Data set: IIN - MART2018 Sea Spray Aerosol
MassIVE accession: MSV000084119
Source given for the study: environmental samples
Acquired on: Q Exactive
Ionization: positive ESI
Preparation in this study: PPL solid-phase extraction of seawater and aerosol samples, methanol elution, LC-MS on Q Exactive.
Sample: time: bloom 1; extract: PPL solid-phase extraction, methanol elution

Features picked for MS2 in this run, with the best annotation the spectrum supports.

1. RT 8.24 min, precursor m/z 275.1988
Vs [50-100%]	275.1988 [precursor]
S [20-50%]	95.0849 [C7H11+ (C11H16O2 lost)],121.1004 [C9H13+ (C9H14O2 lost)],145.1003 [C11H13+ (C7H14O2 lost)],159.0642,159.1158 [C12H15+ (C6H12O2 lost)],182.1168,215.1418 [C15H19O+ (C3H8O lost)],233.1523 [C15H21O2+ (C3H6 lost)],257.1884 [C18H25O+ (H2O lost)]
Assignment: Composition C18H27O2+; not identified further. Confidence 1.00.

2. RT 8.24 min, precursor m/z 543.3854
Vs [50-100%]	127.1108 [C8H15O+],149.0951 [C10H13O+],155.1056 [C9H15O2+],165.1263 [C11H17O+],193.1573 [C13H21O+],211.1677 [C13H23O2+],221.1521 [C14H21O2+],471.3438 [C30H47O4+ (H8O4 lost)],489.3547 [C30H49O5+ (3 H2O lost)]
S [20-50%]	507.3656 [C30H51O6+ (2 H2O lost)]
Assignment: C30H55O8+; most likely C30H54O8 as [M+H]+. No structure assigned. Class: Prenol lipids. Confidence 0.93.

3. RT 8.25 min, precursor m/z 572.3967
Vs [50-100%]	131.0694 [C6H11O3+]
M [5-20%]	103.0746 [C5H11O2+],117.0902 [C6H13O2+],175.1317 [C9H19O3+],189.1108 [C9H17O4+]
W [0-5%]	101.0590,115.0745,536.2953,554.2983
Assignment: C27H58NO11+; most likely C27H54O11 as [M+NH4]+. No structure assigned. Class: Organooxygen compounds. Confidence 0.99.
Chance of each structure for C27H54O11 [M+NH4]+: CC(O)COC(C)COC(C)COC(C)COC(C)COC(C)COC(C)COC(C)COC(C)C(=O)O (in silico) (0.21); CC(O)COC(C)COC(C)COC(C)C(=O)OC(C)COC(C)COC(C)COC(C)COC(C)CO (0.06); CC(O)COC(C)COC(C)COC(C)COC(C)COC(C)COC(C)COC(C)COCCC(=O)O (0.04); none of these (0.69)

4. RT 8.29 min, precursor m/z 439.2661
Vs [50-100%]	111.1161 [C8H15+],127.1108 [C8H15O+],129.1264 [C8H17O+],149.0223 [C8H5O3+]
S [20-50%]	109.1005 [C8H13+],167.0327 [C8H7O4+]
M [5-20%]	85.0643 [C5H9O+]
W [0-5%]	81.0695,83.0851 [C6H11+],277.1413 [C16H21O4+ (C8H18O3 lost)]
Assignment: Composition C24H39O7+; not identified further. Confidence 0.98.

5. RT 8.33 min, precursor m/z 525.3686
Vs [50-100%]	292.2614 [C19H34NO+],445.4121 [C29H53N2O+ (SO3 lost)]
S [20-50%]	208.2045 [C14H26N+]
M [5-20%]	95.0848 [C7H11+],109.1004 [C8H13+],138.1266 [C9H16N+],140.1423 [C9H18N+],147.1157 [C11H15+],203.1780 [C15H23+],225.2310 [C14H29N2+]
Assignment: Tentative composition C29H53N2O4S+. Confidence 0.59.

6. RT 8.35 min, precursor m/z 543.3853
Vs [50-100%]	127.1108 [C8H15O+],149.0951 [C10H13O+],155.1055 [C9H15O2+],165.1262 [C11H17O+],193.1573 [C13H21O+],211.1676 [C13H23O2+],221.1520 [C14H21O2+],471.3436 [C30H47O4+ (H8O4 lost)],489.3543 [C30H49O5+ (3 H2O lost)]
S [20-50%]	107.0847 [C8H11+]
Assignment: C30H55O8+; most likely C30H54O8 as [M+H]+. No structure assigned. Class: Prenol lipids. Confidence 0.93.

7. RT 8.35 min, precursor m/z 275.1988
Vs [50-100%]	215.1418 [C15H19O+ (C3H8O lost)]
S [20-50%]	95.0849 [C7H11+ (C11H16O2 lost)]
M [5-20%]	145.1002 [C11H13+ (C7H14O2 lost)],159.0643,159.0795 [C11H11O+ (C7H16O lost)],257.1886 [C18H25O+ (H2O lost)],275.1988 [precursor]
W [0-5%]	107.0848 [C8H11+ (C10H16O2 lost)],197.1311 [C15H17+ (C3H10O2 lost)],199.1468 [C15H19+ (C3H8O2 lost)]
Assignment: Composition C18H27O2+; not identified further. Confidence 1.00.

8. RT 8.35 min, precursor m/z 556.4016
Vs [50-100%]	115.0746 [C6H11O2+],117.0902 [C6H13O2+]
S [20-50%]	175.1317 [C9H19O3+]
M [5-20%]	97.0642 [C6H9O+],99.0798 [C6H11O+],101.0955 [C6H13O+],233.1731 [C12H25O4+]
W [0-5%]	85.0642 [C5H9O+],87.0436 [C4H7O2+],173.1161 [C9H17O3+]
Assignment: C27H58NO10+; most likely C27H54O10 as [M+NH4]+. No structure assigned. Confidence 0.95.

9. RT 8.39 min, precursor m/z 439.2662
Vs [50-100%]	109.1005 [C8H13+],111.1161 [C8H15+],127.1109 [C8H15O+],129.1265 [C8H17O+],149.0224 [C8H5O3+]
S [20-50%]	167.0328 [C8H7O4+]
M [5-20%]	81.0695 [C6H9+],83.0851 [C6H11+],95.0849 [C7H11+],107.0848 [C8H11+]
Assignment: C24H39O7+; most likely C24H38O7 as [M+H]+. No structure assigned. Confidence 0.98.

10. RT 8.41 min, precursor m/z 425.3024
Vs [50-100%]	81.0695 [C6H9+],83.0851 [C6H11+],95.0849 [C7H11+],107.0848 [C8H11+],109.1005 [C8H13+],121.1004 [C9H13+],123.1160 [C9H15+],145.1003 [C11H13+],407.2934,425.3028 [precursor]
Assignment: Composition C28H41O3+; not identified further. Confidence 1.00.

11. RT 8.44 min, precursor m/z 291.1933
Vs [50-100%]	151.0744 [C9H11O2+ (C9H16O lost)],177.0898 [C11H13O2+ (C7H14O lost)],207.1365 [C13H19O2+ (C5H8O lost)],291.1936 [precursor]
S [20-50%]	107.0848 [C8H11+ (C10H16O3 lost)],109.0641 [C7H9O+ (C11H18O2 lost)],125.0952 [C8H13O+ (C10H14O2 lost)],133.0638 [C9H9O+ (C9H18O2 lost)],149.0951 [C10H13O+ (C8H14O2 lost)],189.1261 [C13H17O+ (C5H10O2 lost)]
Assignment: Composition C18H27O3+; not identified further. Confidence 0.99.

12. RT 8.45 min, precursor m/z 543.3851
Vs [50-100%]	127.1109 [C8H15O+],149.0951 [C10H13O+],155.1057 [C9H15O2+],165.1263 [C11H17O+],193.1575 [C13H21O+],211.1676 [C13H23O2+],221.1523 [C14H21O2+],471.3442 [C30H47O4+ (H8O4 lost)],489.3546 [C30H49O5+ (3 H2O lost)]
S [20-50%]	107.0848 [C8H11+]
Assignment: C30H55O8+; most likely C30H54O8 as [M+H]+. No structure assigned. Class: Prenol lipids. Confidence 0.93.
